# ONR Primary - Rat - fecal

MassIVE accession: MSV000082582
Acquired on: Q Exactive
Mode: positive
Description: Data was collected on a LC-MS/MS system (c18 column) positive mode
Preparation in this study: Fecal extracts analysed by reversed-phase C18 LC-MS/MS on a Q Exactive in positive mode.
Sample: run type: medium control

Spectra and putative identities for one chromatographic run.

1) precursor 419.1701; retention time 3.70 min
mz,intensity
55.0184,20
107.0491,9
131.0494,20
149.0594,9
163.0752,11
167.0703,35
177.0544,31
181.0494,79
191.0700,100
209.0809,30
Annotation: Ion formula C22H27O8+; adduct and structure open. Confidence 1.00.
Peaks:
- 209.0809 C11H13O4+
- 191.0700 C11H11O3+
- 181.0494 C9H9O4+
- 177.0544 C10H9O3+
- 167.0703 C9H11O3+
- 163.0752 C10H11O2+
- 149.0594 C9H9O2+
- 131.0494 C9H7O+
- 107.0491 C7H7O+
- 55.0184 C3H3O+
Structure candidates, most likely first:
- syringaresinol, COc1cc(C2OCC3C(c4cc(OC)c(O)c(OC)c4)OCC23)cc(OC)c1O as [M+H]+ 13%
- COc1cc(C(O)C(CO)Oc2c(OC)cc(C=CCO)cc2OC)cc(OC)c1O as [M+H-H2O]+ 4%
- COc1cc(C2OC(c3cc(OC)c(O)c(OC)c3)C(CO)C2CO)cc(OC)c1O as [M+H-H2O]+ 4%
- other 79%

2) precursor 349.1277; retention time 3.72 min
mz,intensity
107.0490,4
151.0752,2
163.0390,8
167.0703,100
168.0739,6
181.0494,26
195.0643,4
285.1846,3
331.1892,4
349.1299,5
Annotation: Ion C18H21O7+, likely [M+H]+ of C18H20O7; structure open. Confidence 0.99.
Peaks:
- 349.1299 C18H21O7+ precursor
- 195.0643 C10H11O4+
- 181.0494 C9H9O4+
- 167.0703 C9H11O3+
- 163.0390 C9H7O3+
Structure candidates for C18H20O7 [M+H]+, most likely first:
- 1,2-bis(4-hydroxy-3,5-dimethoxyphenyl)ethanone, COc1cc(CC(=O)c2cc(OC)c(O)c(OC)c2)cc(OC)c1O 35%
- COc1cc(OC)c2c(c1)OC(c1cc(O)c(O)c(OC)c1)C(O)C2 6%
- Machaerol C, COc1ccc(C2COc3c(cc(O)c(OC)c3O)C2)c(O)c1OC 4%
- other 55%

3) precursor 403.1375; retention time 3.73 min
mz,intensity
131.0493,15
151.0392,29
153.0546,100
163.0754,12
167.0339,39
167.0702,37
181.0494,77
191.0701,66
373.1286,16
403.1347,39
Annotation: Ion formula C21H23O8+; adduct and structure open. Confidence 0.98.
Peaks:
- 403.1347 C21H23O8+ precursor
- 373.1286 C20H21O7+
- 191.0701 C11H11O3+
- 181.0494 C9H9O4+
- 167.0702 C9H11O3+
- 167.0339 C8H7O4+
- 163.0754 C10H11O2+
- 153.0546 C8H9O3+
- 151.0392 C8H7O3+
- 131.0493 C9H7O+

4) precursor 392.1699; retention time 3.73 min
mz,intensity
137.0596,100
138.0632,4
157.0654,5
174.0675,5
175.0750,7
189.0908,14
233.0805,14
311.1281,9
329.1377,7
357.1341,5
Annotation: Putatively Nortrachelogenin (C20H22O7, [M+NH4]+): COc1cc(CC2COC(=O)C2(O)Cc2ccc(O)c(OC)c2)ccc1O.
Peaks:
- 357.1341 C20H21O6+
- 329.1377 C19H21O5+
- 311.1281 C19H19O4+
- 233.0805 C13H13O4+
- 189.0908 C12H13O2+
- 175.0750 C11H11O2+
- 157.0654 C11H9O+
- 137.0596 C8H9O2+ (piece *Cc1ccc(O)c(OC)c1)

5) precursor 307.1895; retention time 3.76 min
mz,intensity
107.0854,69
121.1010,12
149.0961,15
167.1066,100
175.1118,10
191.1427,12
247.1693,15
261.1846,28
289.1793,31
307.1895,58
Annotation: Tentative composition C18H27O4+. Confidence 0.80.
Peaks:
- 307.1895 C18H27O4+ precursor
- 289.1793 C18H25O3+
- 261.1846 C17H25O2+
- 247.1693 C16H23O2+
- 191.1427 C13H19O+
- 175.1118 C12H15O+
- 167.1066 C10H15O2+
- 149.0961 C10H13O+
- 121.1010 C9H13+
- 107.0854 C8H11+

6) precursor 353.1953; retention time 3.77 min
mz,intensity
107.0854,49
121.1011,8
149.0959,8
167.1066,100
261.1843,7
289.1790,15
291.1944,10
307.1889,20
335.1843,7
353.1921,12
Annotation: Ion C19H29O6+, likely [M+H]+ of C19H28O6; structure open. Confidence 0.86.
Peaks:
- 353.1921 C19H29O6+ precursor
- 335.1843 C19H27O5+
- 291.1944 C18H27O3+
- 289.1790 C18H25O3+
- 261.1843 C17H25O2+
- 167.1066 C10H15O2+
- 149.0959 C10H13O+
- 121.1011 C9H13+
- 107.0854 C8H11+

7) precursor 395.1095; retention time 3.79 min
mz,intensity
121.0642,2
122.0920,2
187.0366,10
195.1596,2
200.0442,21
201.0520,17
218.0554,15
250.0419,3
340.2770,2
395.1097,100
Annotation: Ion C20H20NaO7+, likely [M+Na]+ of C20H20O7; structure open. Confidence 0.93.
Peaks:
- 395.1097 C20H20NaO7+ precursor
- 218.0554 C10H11NaO4+•
- 201.0520 C10H10NaO3+
- 200.0442 C10H9NaO3+•
- 187.0366 C9H8NaO3+
- 121.0642 C8H9O+

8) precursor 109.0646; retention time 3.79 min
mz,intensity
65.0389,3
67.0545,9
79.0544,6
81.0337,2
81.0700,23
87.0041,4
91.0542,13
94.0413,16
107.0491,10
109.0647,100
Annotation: Ion formula C7H9O+; adduct and structure open. Confidence 1.00.
Peaks:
- 109.0647 C7H9O+ precursor
- 94.0413 C6H6O+•
- 91.0542 C7H7+
- 81.0700 C6H9+
- 81.0337 C5H5O+
- 79.0544 C6H7+
- 67.0545 C5H7+
- 65.0389 C5H5+

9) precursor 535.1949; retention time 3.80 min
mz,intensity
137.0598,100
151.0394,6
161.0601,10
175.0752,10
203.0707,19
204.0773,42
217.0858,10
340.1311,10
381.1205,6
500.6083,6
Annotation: Ion formula C30H31O9+; adduct and structure open. Confidence 0.93.
Peaks:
- 217.0858 C13H13O3+
- 204.0773 C12H12O3+•
- 203.0707 C12H11O3+
- 175.0752 C11H11O2+
- 161.0601 C10H9O2+
- 151.0394 C8H7O3+
- 137.0598 C8H9O2+

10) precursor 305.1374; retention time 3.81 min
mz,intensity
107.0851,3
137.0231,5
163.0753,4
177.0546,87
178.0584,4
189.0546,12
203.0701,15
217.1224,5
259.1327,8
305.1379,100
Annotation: Ion formula C17H21O5+; adduct and structure open. Confidence 1.00.
Peaks:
- 305.1379 C17H21O5+ precursor
- 259.1327 C16H19O3+
- 217.1224 C14H17O2+
- 203.0701 C12H11O3+
- 189.0546 C11H9O3+
- 177.0546 C10H9O3+
- 163.0753 C10H11O2+
- 137.0231 C7H5O3+

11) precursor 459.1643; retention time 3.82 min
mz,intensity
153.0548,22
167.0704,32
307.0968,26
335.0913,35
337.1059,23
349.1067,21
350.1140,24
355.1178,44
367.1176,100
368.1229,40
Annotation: Ion formula C24H27O9+; adduct and structure open. Confidence 0.92.
Peaks:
- 367.1176 C21H19O6+
- 355.1178 C20H19O6+
- 350.1140 C21H18O5+•
- 349.1067 C21H17O5+
- 337.1059 C20H17O5+
- 307.0968 C19H15O4+
- 167.0704 C9H11O3+
- 153.0548 C8H9O3+

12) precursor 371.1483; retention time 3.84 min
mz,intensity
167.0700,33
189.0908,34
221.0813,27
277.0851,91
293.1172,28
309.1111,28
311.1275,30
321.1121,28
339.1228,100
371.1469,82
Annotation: Ion formula C21H23O6+; adduct and structure open. Confidence 1.00.
Peaks:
- 371.1469 C21H23O6+ precursor
- 339.1228 C20H19O5+
- 321.1121 C20H17O4+
- 311.1275 C19H19O4+
- 309.1111 C19H17O4+
- 293.1172 C19H17O3+
- 277.0851 C18H13O3+
- 221.0813 C12H13O4+
- 189.0908 C12H13O2+
- 167.0700 C9H11O3+
